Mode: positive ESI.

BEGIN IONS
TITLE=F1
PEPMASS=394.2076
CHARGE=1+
55.0551 4 C4H7+
67.0550 4 C5H7+
70.0660 6
72.0817 6
81.0706 11 C6H9+
85.0291 6 C4H5O2+
86.0973 10
91.0549 11 C7H7+
98.9760 4
109.0656 6 C7H9O+
109.1015 4 C8H13+
120.0810 5
125.0601 20 C7H9O2+
127.0394 9 C6H7O3+
136.0760 9
137.0599 100 C8H9O2+
179.1068 51 C11H15O2+
197.1175 77 C11H17O3+
END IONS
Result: Likely formula C17H28O9 ([M+NH4]+, ion C17H32NO9+). (p = 0.94). CE 27.5.

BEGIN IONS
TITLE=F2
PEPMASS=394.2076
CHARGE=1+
69.0344 44 C4H5O+
69.0708 76 C5H9+
81.0342 28 C5H5O+
81.0706 28 C6H9+
85.0291 100 C4H5O2+
87.0084 38 C3H3O3+
95.0862 28 C7H11+
97.0290 39 C5H5O2+
105.0188 33 C3H5O4+
109.0290 27 C6H5O2+
111.0808 18 C7H11O+
111.1173 21 C8H15+
127.0393 53 C6H7O3+
145.0499 26 C6H9O4+
161.1328 33 C12H17+
179.1434 44 C12H19O+
197.1541 20 C12H21O2+
323.1492 18 C17H23O6+ (loss of H9NO3)
END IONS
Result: Likely formula C17H28O9 ([M+NH4]+, ion C17H32NO9+). (p = 0.95). CE 27.5.
Ranked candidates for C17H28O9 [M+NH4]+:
C=CCCCCCCOC1OC(COC(=O)CC(=O)O)C(O)C(O)C1O (in silico) 0.14
not listed 0.86

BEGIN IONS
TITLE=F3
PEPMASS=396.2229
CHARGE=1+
55.0188 5 C3H3O+
57.0344 5 C3H5O+
61.0294 6 C2H5O2+
69.0343 36 C4H5O+
71.0500 5 C4H7O+
73.0291 5 C3H5O2+
81.0342 24 C5H5O+
85.0291 100 C4H5O2+
87.0083 42 C3H3O3+
97.0290 32 C5H5O2+
99.0446 12 C5H7O2+
105.0187 73 C3H5O4+
109.0288 28 C6H5O2+
127.0392 80 C6H7O3+
145.0497 36 C6H9O4+
159.0288 13 C6H7O5+
231.0501 30
249.0608 8
END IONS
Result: Likely formula C17H30O9 ([M+NH4]+, ion C17H34NO9+). Class: Fatty Acyls. (p = 0.98). CE 27.5.
Ranked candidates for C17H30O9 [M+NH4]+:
CCCCCCCCOC1OC(COC(=O)CC(=O)O)C(O)C(O)C1O (in silico) 0.17
not listed 0.83

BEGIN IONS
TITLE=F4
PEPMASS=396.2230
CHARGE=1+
69.0342 5 C4H5O+
69.0707 22 C5H9+
81.0707 6 C6H9+
85.0292 12 C4H5O2+
87.0085 5 C3H3O3+
93.0705 7 C7H9+
95.0862 10 C7H11+
107.0860 6 C8H11+
111.1173 14 C8H15+
121.1015 20 C9H13+
127.0756 4 C7H11O2+
135.1172 6 C10H15+
139.1119 57 C9H15O+
141.0911 5 C8H13O2+
155.1436 7 C10H19O+
181.1224 19 C11H17O2+
199.1331 100 C11H19O3+
396.2184 26
END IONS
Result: Likely formula C17H30O9 ([M+NH4]+, ion C17H34NO9+). (p = 0.99). CE 27.5.

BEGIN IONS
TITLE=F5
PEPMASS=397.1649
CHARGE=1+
91.0550 10 C7H7+
137.0599 70 C8H9O2+
151.0756 9 C9H11O2+
161.0600 10 C10H9O2+
185.0962 9 C13H13O+
187.0756 9 C12H11O2+
197.0966 8 C14H13O+
198.0679 11 C13H10O2+•
199.0754 9 C13H11O2+
213.0914 17 C14H13O2+
225.0908 9 C15H13O2+
243.1014 17 C15H15O3+
273.1129 50 C16H17O4+
307.0966 11 C19H15O4+ (loss of C4H10O2)
351.1221 12
354.1461 18 C21H22O5+•
379.1534 14
397.1649 100 precursor
END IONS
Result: Composition C23H25O6+; not identified further. (p = 0.98). CE 27.5.

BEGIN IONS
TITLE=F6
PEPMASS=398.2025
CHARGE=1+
57.0709 9 C4H9+
59.0500 54 C3H7O+
69.0344 38 C4H5O+
81.0342 23 C5H5O+
85.0291 100 C4H5O2+
87.0084 49 C3H3O3+
97.0291 31 C5H5O2+
99.0445 10 C5H7O2+
105.0188 80 C3H5O4+
109.0289 26 C6H5O2+
115.1122 18 C7H15O+
127.0393 75 C6H7O3+
133.1225 12 C7H17O2+
145.0497 28 C6H9O4+
159.0292 9 C6H7O5+
231.0502 25
249.0602 8
355.0811 13
END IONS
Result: Likely formula C16H28O10 ([M+NH4]+, ion C16H32NO10+). Class: Fatty Acyls. (p = 0.99). CE 27.5.

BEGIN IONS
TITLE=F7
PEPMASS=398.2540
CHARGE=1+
55.0552 66 C4H7+
67.0552 42 C5H7+
79.0549 31 C6H7+
81.0705 35 C6H9+
83.0862 30 C6H11+
91.0550 63 C7H7+
93.0705 36 C7H9+
97.1018 75 C7H13+
107.0861 43 C8H11+
117.0702 28 C9H9+
119.0858 99 C9H11+
125.0964 75 C8H13O+
189.1124 66 C9H17O4+
227.1277 41 C12H19O4+
245.1387 30 C12H21O5+
271.1700 56 C18H23O2+
274.1509 30
363.2170 100 C21H31O5+ (loss of H2O + NH3)
END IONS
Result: Likely formula C21H32O6 ([M+NH4]+, ion C21H36NO6+). (p = 0.99). CE 27.5.

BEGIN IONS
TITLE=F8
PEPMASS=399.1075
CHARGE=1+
68.9978 5 C3HO2+
153.0183 100 C7H5O4+
165.0185 5 C8H5O4+
199.0755 4 C13H11O2+
227.0702 5 C14H11O3+
229.0861 7 C14H13O3+
255.0652 10 C15H11O4+
273.0756 17 C15H13O5+
298.0467 4
309.0756 5 C18H13O5+ (loss of C3H6O3)
311.0547 4 C17H11O6+ (loss of C4H8O2)
313.0343 5 C16H9O7+ (loss of C5H10O)
327.0508 7 C17H11O7+ (loss of C4H8O)
353.1027 5 C20H17O6+ (loss of CH2O2)
355.0813 70 C19H15O7+ (loss of C2H4O)
363.0863 6 C21H15O6+ (loss of 2 H2O)
381.0972 28 C21H17O7+ (loss of H2O)
399.1074 60 precursor
END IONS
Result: Composition C21H19O8+; not identified further. (p = 1.00). CE 27.5.

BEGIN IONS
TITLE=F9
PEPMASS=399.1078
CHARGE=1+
68.9980 5 C3HO2+
153.0184 100 C7H5O4+
165.0186 4 C8H5O4+
227.0705 6 C14H11O3+
229.0860 6 C14H13O3+
255.0655 10 C15H11O4+
269.0449 5 C15H9O5+
273.0759 16 C15H13O5+
298.0480 5
301.0349 5 C15H9O7+ (loss of C6H10O)
311.0556 5 C17H11O6+ (loss of C4H8O2)
313.0344 11 C16H9O7+ (loss of C5H10O)
327.0512 7 C17H11O7+ (loss of C4H8O)
353.1025 5 C20H17O6+ (loss of CH2O2)
355.0815 51 C19H15O7+ (loss of C2H4O)
363.0869 6 C21H15O6+ (loss of 2 H2O)
381.0973 54 C21H17O7+ (loss of H2O)
399.1078 76 precursor
END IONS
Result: Composition C21H19O8+; not identified further. (p = 1.00). CE 27.5.

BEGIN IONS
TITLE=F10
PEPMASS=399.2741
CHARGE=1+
55.0551 47 C4H7+
67.0551 49 C5H7+
69.0343 86 C4H5O+
69.0707 58 C5H9+
81.0706 81 C6H9+
83.0862 44 C6H11+
85.0291 27 C4H5O2+
93.0705 25 C7H9+
95.0861 64 C7H11+
97.0291 23 C5H5O2+
97.1017 35 C7H13+
109.1015 23 C8H13+
121.1014 37 C9H13+
123.1173 21 C9H15+
127.0392 58 C6H7O3+
135.1171 28 C10H15+
219.2112 26 C16H27+
237.2214 100 C16H29O+
END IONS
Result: Composition C22H39O6+; not identified further. (p = 1.00). CE 27.5.

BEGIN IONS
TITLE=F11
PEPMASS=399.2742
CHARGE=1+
55.0551 57 C4H7+
67.0551 77 C5H7+
69.0343 96 C4H5O+
69.0707 65 C5H9+
79.0549 27 C6H7+
81.0705 98 C6H9+
83.0862 62 C6H11+
85.0291 25 C4H5O2+
93.0705 35 C7H9+
95.0861 73 C7H11+
97.0291 33 C5H5O2+
97.1017 29 C7H13+
109.1016 27 C8H13+
121.1014 39 C9H13+
127.0392 59 C6H7O3+
135.1169 40 C10H15+
219.2108 29 C16H27+
237.2214 100 C16H29O+
END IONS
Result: Composition C22H39O6+; not identified further. (p = 1.00). CE 27.5.

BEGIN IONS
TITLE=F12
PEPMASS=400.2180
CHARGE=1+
55.0187 7 C3H3O+
57.0344 16 C3H5O+
61.0293 16 C2H5O2+
69.0343 28 C4H5O+
73.0292 77 C3H5O2+
81.0343 7 C5H5O+
85.0291 100 C4H5O2+
91.0397 6 C3H7O3+
97.0290 47 C5H5O2+
109.0289 8 C6H5O2+
115.0394 24 C5H7O3+
127.0393 35 C6H7O3+
133.0497 36 C5H9O4+
145.0497 65 C6H9O4+
163.0603 28 C6H11O5+
241.0707 8
251.1487 6 C11H23O6+
259.0815 11
END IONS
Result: Likely formula C16H30O10 ([M+NH4]+, ion C16H34NO10+). Class: Fatty Acyls. (p = 1.00). CE 27.5.
Ranked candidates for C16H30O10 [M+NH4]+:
CC(C)CCOC1OC(COC2OCC(O)C(O)C2O)C(O)C(O)C1O 0.10
CCCCCOC1OC(COC2OCC(O)C(O)C2O)C(O)C(O)C1O (in silico) 0.08
not listed 0.82

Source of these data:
Source given for the study: Calystegia hederacea
MS platform: Q Exactive
Study: Reference metabolome of Calystegia hederacea, several tissues, redundant spectra removed
